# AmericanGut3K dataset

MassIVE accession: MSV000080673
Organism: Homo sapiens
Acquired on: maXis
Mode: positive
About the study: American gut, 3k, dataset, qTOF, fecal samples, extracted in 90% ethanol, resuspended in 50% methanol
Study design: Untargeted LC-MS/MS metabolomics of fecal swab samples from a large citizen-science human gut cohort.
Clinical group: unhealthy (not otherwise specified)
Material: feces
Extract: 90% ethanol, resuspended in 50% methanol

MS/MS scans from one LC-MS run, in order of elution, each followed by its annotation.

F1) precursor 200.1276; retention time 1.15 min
picco 84.0830: 13
picco 84.9549: 4
picco 98.9729: 8
picco 110.0548: 5
picco 112.0756: 14 C6H10NO+
picco 114.9691: 6
picco 116.9789: 7
picco 122.0457: 8
picco 124.0105: 7
picco 126.1217: 4
picco 130.0864: 11
picco 156.1342: 4
picco 156.9969: 5
picco 162.0527: 4
picco 164.1073: 6
picco 182.0926: 5
picco 182.1169: 100 C10H16NO2+
picco 183.1170: 5
picco 183.1450: 9
picco 184.1342: 15
picco 194.9956: 6
Annotation: Composition C10H18NO3+; not identified further.

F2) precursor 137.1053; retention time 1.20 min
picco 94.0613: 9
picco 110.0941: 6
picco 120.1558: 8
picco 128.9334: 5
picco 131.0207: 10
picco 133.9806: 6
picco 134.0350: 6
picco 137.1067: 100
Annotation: Not annotated.

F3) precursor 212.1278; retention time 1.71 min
picco 89.0613: 8
picco 99.0894: 7
picco 107.0835: 6
picco 113.1056: 7
picco 114.0553: 20
picco 131.0843: 8 C10H11+
picco 133.0850: 10
picco 138.0902: 7 C8H12NO+
picco 142.0265: 6
picco 143.1185: 6
picco 149.0986: 24
picco 151.1108: 13 C10H15O+
picco 162.8799: 6
picco 166.1194: 6
picco 176.1063: 31 C11H14NO+
picco 177.0958: 10
picco 182.1260: 10
picco 183.8379: 11
picco 194.1161: 80 C11H16NO2+
picco 195.1209: 42
picco 206.0431: 6
picco 212.1259: 100 precursor
Annotation: Composition C11H18NO3+; not identified further.

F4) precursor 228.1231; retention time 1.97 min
picco 81.0743: 3
picco 89.1071: 5
picco 94.0678: 3
picco 95.0498: 4
picco 97.0906: 4
picco 100.0722: 3
picco 119.0838: 8 C9H11+
picco 121.0978: 5
picco 123.0805: 4 C8H11O+
picco 145.9289: 4
picco 147.0774: 4
picco 149.0951: 7 C10H13O+
picco 175.0724: 6
picco 179.0637: 4
picco 181.0945: 4
picco 181.1371: 3
picco 193.0835: 47 C11H13O3+
picco 194.0883: 10
picco 211.0941: 31 C11H15O4+
picco 212.0990: 16
picco 226.1599: 3
picco 228.1218: 100 precursor
Annotation: Composition C11H18NO4+; not identified further.

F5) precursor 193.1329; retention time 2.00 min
picco 86.0962: 6 C5H12N+
picco 105.0328: 39 C7H5O+
picco 106.0376: 4
picco 135.0438: 7
picco 137.0737: 5
picco 138.1259: 4 C9H16N+
picco 152.9026: 3
picco 166.1052: 5
picco 166.9962: 6
picco 176.1059: 69 C11H14NO+
picco 178.1235: 4
picco 182.0508: 3
picco 190.0659: 6
picco 193.1323: 100 precursor
Annotation: C11H17N2O+; most likely C11H16N2O as [M+H]+. No structure assigned.
Possible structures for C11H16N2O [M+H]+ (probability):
  Aminobutyl benzamide, NCCCCNC(=O)c1ccccc1 (46%)
  none of these (54%)

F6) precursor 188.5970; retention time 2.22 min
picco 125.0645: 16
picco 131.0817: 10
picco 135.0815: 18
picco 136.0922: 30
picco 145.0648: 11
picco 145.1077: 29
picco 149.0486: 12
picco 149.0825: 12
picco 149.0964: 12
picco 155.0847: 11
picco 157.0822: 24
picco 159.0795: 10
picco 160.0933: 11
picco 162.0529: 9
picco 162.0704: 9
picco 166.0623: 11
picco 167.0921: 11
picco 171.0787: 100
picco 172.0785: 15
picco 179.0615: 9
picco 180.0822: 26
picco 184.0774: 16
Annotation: Unassigned.

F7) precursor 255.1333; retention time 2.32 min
picco 122.0595: 2 C7H8NO+
picco 138.0532: 4 C7H8NO2+
picco 139.0351: 2
picco 142.1223: 1
picco 150.0542: 14 C8H8NO2+
picco 166.0500: 3
picco 166.0766: 1
picco 167.0349: 3
picco 169.0619: 1
picco 177.0659: 1
picco 178.0494: 2 C9H8NO3+
picco 192.0985: 2
picco 193.1046: 1
picco 196.0599: 29 C9H10NO4+
picco 197.0614: 5
picco 220.0965: 8 C12H14NO3+
picco 221.1015: 2
picco 232.1539: 1
picco 237.1225: 3 C12H17N2O3+
picco 238.1065: 15 C12H16NO4+
picco 239.1107: 2
picco 255.1325: 100 precursor
Annotation: C12H19N2O4+; most likely C12H18N2O4 as [M+H]+. No structure assigned.

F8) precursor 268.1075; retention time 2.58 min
picco 100.0757: 1
picco 130.0647: 2
picco 142.0637: 3 C10H8N+
picco 155.0579: 4
picco 156.0665: 3
picco 157.0722: 2
picco 169.0738: 2
picco 177.1456: 1
picco 183.0774: 3
picco 194.0749: 1
picco 196.0858: 18 C12H10N3+
picco 197.0891: 3
picco 209.0591: 1
picco 222.0668: 8
picco 222.1002: 4 C14H12N3+
picco 223.0656: 1
picco 224.1174: 48 C14H14N3+
picco 225.1196: 8
picco 250.0980: 25
picco 251.1000: 5
picco 251.1384: 1
picco 268.1076: 100 precursor
Annotation: C15H14N3O2+; most likely C15H13N3O2 as [M+H]+. No structure assigned. Likely class: Indoles and derivatives.
Possible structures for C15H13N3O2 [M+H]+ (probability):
  O=C(O)c1c(-c2c[nH]c3ccccc23)nc2n1CCC2 (in silico) (13%)
  none of these (87%)

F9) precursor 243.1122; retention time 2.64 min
picco 83.0591: 2 C4H7N2+
picco 84.0437: 2 C4H6NO+
picco 86.0955: 5
picco 113.0689: 2
picco 118.0652: 9 C8H8N+
picco 128.0713: 2
picco 155.0577: 5
picco 156.0612: 2
picco 165.0851: 2
picco 170.0981: 2
picco 180.9826: 2
picco 185.0852: 2
picco 192.0866: 2
picco 197.1181: 4
picco 209.0978: 3
picco 216.1362: 2
picco 219.1330: 2
picco 221.0361: 2
picco 225.0996: 43 C14H13N2O+
picco 226.1046: 9
picco 226.1341: 11
picco 243.1115: 100 precursor
Annotation: C14H15N2O2+; most likely C14H14N2O2 as [M+H]+. No structure assigned.
Possible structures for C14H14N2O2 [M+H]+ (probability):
  nixylic acid, Cc1cccc(Nc2ncccc2C(=O)O)c1C (10%)
  none of these (90%)

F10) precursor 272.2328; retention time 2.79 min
picco 86.0958: 16 C5H12N+
picco 87.0994: 1
picco 89.1066: 21 C4H13N2+
picco 92.0483: 1
picco 108.0442: 1
picco 142.1219: 2 C8H16NO+
picco 156.0111: 3
picco 156.1372: 19 C9H18NO+
picco 157.0123: 1
picco 157.1413: 2
picco 159.1479: 2 C8H19N2O+
picco 183.1497: 1
picco 184.1324: 9 C10H18NO2+
picco 184.1798: 1
picco 185.1338: 1
picco 185.1645: 1
picco 202.1891: 1 C10H24N3O+
picco 254.2254: 1
picco 255.2042: 1 C14H27N2O2+
picco 272.2325: 100 precursor
Annotation: Formula only (level 4): ion C14H30N3O2+; adduct uncertain.

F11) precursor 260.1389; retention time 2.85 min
picco 98.0611: 4
picco 106.0044: 5
picco 121.0593: 7
picco 122.0590: 4 C7H8NO+
picco 133.0981: 4
picco 140.1079: 5
picco 144.0436: 100 C9H6NO+
picco 145.0506: 7
picco 147.1117: 5
picco 151.1229: 8 C9H15N2+
picco 172.0628: 4
picco 202.0839: 6 C12H12NO2+
picco 237.1496: 5
picco 241.1359: 23
picco 242.1368: 5
picco 243.0209: 7
picco 243.1146: 6
picco 243.1350: 5
picco 243.9014: 5
picco 244.1318: 6
picco 245.0672: 8
picco 260.1396: 49 precursor
Annotation: C14H18N3O2+; most likely C14H17N3O2 as [M+H]+. No structure assigned.

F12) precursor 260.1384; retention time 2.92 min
picco 98.0592: 4
picco 99.0585: 3
picco 112.0786: 2
picco 116.0490: 4 C8H6N+
picco 132.1017: 2
picco 135.0190: 2
picco 144.0433: 100 C9H6NO+
picco 145.0463: 9
picco 163.8239: 2
picco 233.1432: 2
picco 242.1297: 3
picco 243.1103: 8 C14H15N2O2+
picco 244.1307: 8
picco 260.1376: 37 precursor
Annotation: C14H18N3O2+; most likely C14H17N3O2 as [M+H]+. No structure assigned.

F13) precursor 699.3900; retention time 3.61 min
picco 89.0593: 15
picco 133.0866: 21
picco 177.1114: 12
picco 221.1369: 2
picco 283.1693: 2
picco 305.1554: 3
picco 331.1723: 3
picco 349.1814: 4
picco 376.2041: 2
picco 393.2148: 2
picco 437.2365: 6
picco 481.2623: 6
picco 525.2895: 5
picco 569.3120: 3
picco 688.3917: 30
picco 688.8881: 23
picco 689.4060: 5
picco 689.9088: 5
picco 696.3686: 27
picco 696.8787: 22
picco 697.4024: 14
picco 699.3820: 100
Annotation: No confident match or formula.

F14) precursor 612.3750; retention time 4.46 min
picco 76.0379: 6 C2H6NO2+
picco 87.0446: 8
picco 146.0933: 5
picco 159.1185: 8
picco 175.1494: 9
picco 225.1613: 7 C17H21+
picco 227.1832: 5
picco 229.1956: 8
picco 243.1786: 5
picco 243.2134: 5
picco 321.2546: 7 C24H33+
picco 339.2692: 16
picco 340.2707: 10
picco 414.2984: 100 C26H40NO3+
picco 415.3024: 30
picco 416.3009: 6
picco 432.3049: 27
picco 433.3099: 19
picco 434.3229: 5 C26H44NO4+
picco 450.3201: 57 C26H44NO5+
picco 451.3296: 9
picco 612.3784: 8
Annotation: C32H54NO10+; most likely C32H53NO10 as [M+H]+. No structure assigned. Likely class: Steroids and steroid derivatives.
Possible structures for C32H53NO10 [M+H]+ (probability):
  CC(CCC(=O)NCC(=O)O)C1CCC2C3C(O)CC4CC(OC5OC(CO)C(O)C(O)C5O)CCC4(C)C3CCC12C (in silico) (9%)
  CC(CCC(=O)NCC(=O)O)C1CCC2C3CCC4CC(OC5OC(CO)C(O)C(O)C5O)CCC4(C)C3CC(O)C12C (6%)
  CC(CCC(=O)NCC(=O)O)C1CCC2C3C(OC4OC(CO)C(O)C(O)C4O)CC4CC(O)CCC4(C)C3CCC12C (in silico) (3%)
  none of these (82%)

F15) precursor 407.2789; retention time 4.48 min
picco 145.1005: 5 C11H13+
picco 171.1135: 4
picco 197.1324: 5
picco 199.1481: 6
picco 209.1258: 4
picco 213.1635: 8
picco 225.1631: 4
picco 231.1728: 5 C16H23O+
picco 243.1364: 19
picco 245.1532: 9 C16H21O2+
picco 307.2410: 19 C23H31+
picco 308.2444: 4
picco 325.2515: 4 C23H33O+
picco 335.2352: 15
picco 353.2470: 100 C24H33O2+
picco 354.2509: 21
picco 369.2434: 5
picco 371.2567: 36
picco 372.2623: 10
picco 389.2678: 52 C24H37O4+
picco 390.2700: 13
picco 407.2794: 21 precursor
Annotation: [M+H]+ of C24H38O5. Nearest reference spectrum 3-alpha-7-beta-12-keto, C12(C)CCC(O)CC1CC(O)C1C2CC(=O)C2(C)C(C(C)CCC(=O)O)CCC12; the fit is partial, so an isomer is as likely. Alternative with the same formula: 7-Ketodeoxycholic acid (CC(CCC(=O)O)C1CCC2C3C(=O)CC4CC(O)CCC4(C)C3CC(O)C12C). Class: Steroids and steroid derivatives.

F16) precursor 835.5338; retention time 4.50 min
picco 353.2478: 2
picco 407.2789: 2
picco 408.2811: 5
picco 427.2438: 4
picco 429.2614: 100 C26H37O5+
picco 430.2654: 24
picco 431.2665: 4
picco 447.2710: 4
picco 629.3869: 3
picco 629.8880: 4
picco 833.5114: 3
picco 835.5330: 13 precursor
Annotation: Composition C48H76NaO10+; not identified further. Likely class: Steroids and steroid derivatives.

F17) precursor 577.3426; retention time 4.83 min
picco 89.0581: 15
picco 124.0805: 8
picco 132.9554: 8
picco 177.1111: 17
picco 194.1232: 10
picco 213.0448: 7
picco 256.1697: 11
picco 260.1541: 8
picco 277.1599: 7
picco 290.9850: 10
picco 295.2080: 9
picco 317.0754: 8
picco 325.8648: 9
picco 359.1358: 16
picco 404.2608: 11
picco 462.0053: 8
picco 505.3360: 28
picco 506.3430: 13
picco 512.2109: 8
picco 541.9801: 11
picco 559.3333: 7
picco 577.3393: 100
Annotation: No annotation.

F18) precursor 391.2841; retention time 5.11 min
picco 107.0842: 11
picco 109.1001: 5
picco 131.0857: 5
picco 133.1002: 9
picco 145.0995: 8
picco 173.1316: 5 C13H17+
picco 175.1496: 6
picco 187.1452: 6
picco 200.1519: 5
picco 213.1637: 9
picco 215.1819: 6
picco 223.1487: 6
picco 241.1871: 5
picco 319.2429: 8
picco 337.2504: 33 C24H33O+
picco 355.2625: 94 C24H35O2+
picco 356.2638: 19
picco 366.1917: 5
picco 373.2722: 100 C24H37O3+
picco 374.2785: 25
picco 389.2452: 12
picco 391.2861: 6 precursor
Annotation: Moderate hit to 3a,7k-chenodeoxy-cholic-acid, CC(CCC(=O)O)C1CCC2C3C(=O)CC4CC(O)CCC4(C)C3CCC12C; C24H38O4 as [M+H]+. The formula is firmer than the structure. Alternative with the same formula: 12-Ketolithocholic acid (CC(CCC(=O)O)C1CCC2C3CCC4CC(O)CCC4(C)C3CC(=O)C12C). Compound class: Lipids and lipid-like molecules > Steroids and steroid derivatives.

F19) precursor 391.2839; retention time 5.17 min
picco 131.0839: 8
picco 133.1024: 5
picco 145.1002: 17 C11H13+
picco 147.1149: 7
picco 149.1330: 7
picco 163.1496: 4
picco 199.1484: 5
picco 211.1432: 5
picco 215.1763: 6
picco 227.1867: 4
picco 229.1593: 4
picco 241.1930: 5
picco 309.2570: 52 C23H33+
picco 310.2596: 9
picco 327.2672: 4 C23H35O+
picco 337.2509: 22 C24H33O+
picco 338.2584: 11 C24H34O+•
picco 355.2622: 73 C24H35O2+
picco 356.2660: 18
picco 373.2722: 100 C24H37O3+
picco 374.2744: 21
picco 391.2823: 20 precursor
Annotation: C24H38O4, [M+H]+: 12-Ketolithocholic acid or an isomer (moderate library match). CC(CCC(=O)O)C1CCC2C3CCC4CC(O)CCC4(C)C3CC(=O)C12C. Compound class: Lipids and lipid-like molecules > Steroids and steroid derivatives.

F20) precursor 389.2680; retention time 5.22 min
picco 107.0821: 4
picco 119.0845: 7 C9H11+
picco 145.0999: 11 C11H13+
picco 148.1234: 6
picco 161.1385: 5
picco 193.1256: 4
picco 197.1307: 8 C15H17+
picco 199.1467: 7 C15H19+
picco 227.1415: 8 C16H19O+
picco 245.1536: 5
picco 307.2388: 11 C23H31+
picco 309.2615: 9
picco 325.2495: 25 C23H33O+
picco 326.2565: 14 C23H34O+•
picco 335.2340: 6 C24H31O+
picco 353.2431: 17
picco 354.2438: 4
picco 355.2622: 10
picco 371.2573: 100 C24H35O3+
picco 372.2593: 25
picco 373.2757: 13
picco 389.2723: 11
Annotation: Composition C24H37O4+; not identified further. Likely class: Steroids and steroid derivatives.

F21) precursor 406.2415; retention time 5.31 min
picco 83.0855: 5 C6H11+
picco 93.0709: 5
picco 107.0844: 8 C8H11+
picco 111.0768: 5
picco 121.1015: 7
picco 131.0803: 4
picco 149.1314: 100 C11H17+
picco 150.1321: 17
picco 167.1379: 6
picco 185.1270: 4
picco 189.0446: 6
picco 251.0841: 5
picco 262.2100: 4
picco 267.1931: 8 C16H27O3+
picco 269.1725: 12 C15H25O4+
picco 300.8893: 4
picco 328.2135: 6
picco 329.1948: 58 C17H29O6+
picco 330.2020: 16
picco 331.2095: 4
picco 349.1981: 7
picco 404.1903: 5
Annotation: C19H36NO8+; most likely C19H32O8 as [M+NH4]+. No structure assigned. Likely class: Carboxylic acids and derivatives.

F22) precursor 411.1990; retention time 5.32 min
picco 93.0695: 1 C7H9+
picco 95.0870: 1
picco 107.0830: 3
picco 121.0985: 2
picco 149.1312: 18 C11H17+
picco 153.0931: 1
picco 175.1093: 1
picco 204.1746: 1
picco 231.1296: 2
picco 237.1413: 1
picco 277.0050: 1
picco 291.1571: 3 C17H23O4+
picco 292.1598: 1
picco 349.1962: 1 C18H30NaO5+
picco 351.1795: 12 C19H27O6+
picco 352.1780: 2
picco 354.1729: 1
picco 399.1790: 1
picco 405.1503: 2
picco 409.2185: 6
picco 409.3275: 1
picco 411.1978: 100 precursor
Annotation: C19H32NaO8+; most likely C19H32O8 as [M+Na]+. No structure assigned. Likely class: Carboxylic acids and derivatives.

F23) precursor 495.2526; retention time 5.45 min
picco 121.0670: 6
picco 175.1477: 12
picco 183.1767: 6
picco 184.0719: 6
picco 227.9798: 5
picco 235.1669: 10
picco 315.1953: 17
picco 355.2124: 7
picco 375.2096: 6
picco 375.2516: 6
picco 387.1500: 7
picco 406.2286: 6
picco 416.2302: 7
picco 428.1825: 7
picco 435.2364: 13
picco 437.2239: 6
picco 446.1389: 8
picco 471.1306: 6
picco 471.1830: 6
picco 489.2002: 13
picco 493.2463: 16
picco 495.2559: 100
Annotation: Unassigned.

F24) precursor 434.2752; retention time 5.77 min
picco 91.0537: 9 C7H7+
picco 95.0840: 23 C7H11+
picco 102.0662: 8
picco 107.0870: 9
picco 121.1006: 34 C9H13+
picco 127.0795: 7
picco 137.1206: 7
picco 177.1635: 100 C13H21+
picco 178.1668: 25
picco 225.1628: 8 C17H21+
picco 235.2023: 9
picco 237.1837: 33 C15H25O2+
picco 238.1880: 9
picco 297.2062: 27 C20H27NO+•
picco 320.8754: 11
picco 355.2520: 9
picco 357.2259: 36 C19H33O6+
picco 358.2362: 8
picco 377.2235: 18
picco 414.2536: 8
picco 432.2666: 7
picco 432.3315: 8
Annotation: Composition C21H40NO8+; not identified further. Likely class: Carboxylic acids and derivatives.

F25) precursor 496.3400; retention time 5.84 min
picco 124.9993: 4 C2H6O4P+
picco 177.1099: 2
picco 184.0722: 100 C5H15NO4P+
picco 185.0764: 9
picco 446.2750: 2
picco 494.2468: 2
picco 496.3405: 42 precursor
Annotation: Composition C24H51NO7P+; not identified further. Likely class: Glycerophospholipids.
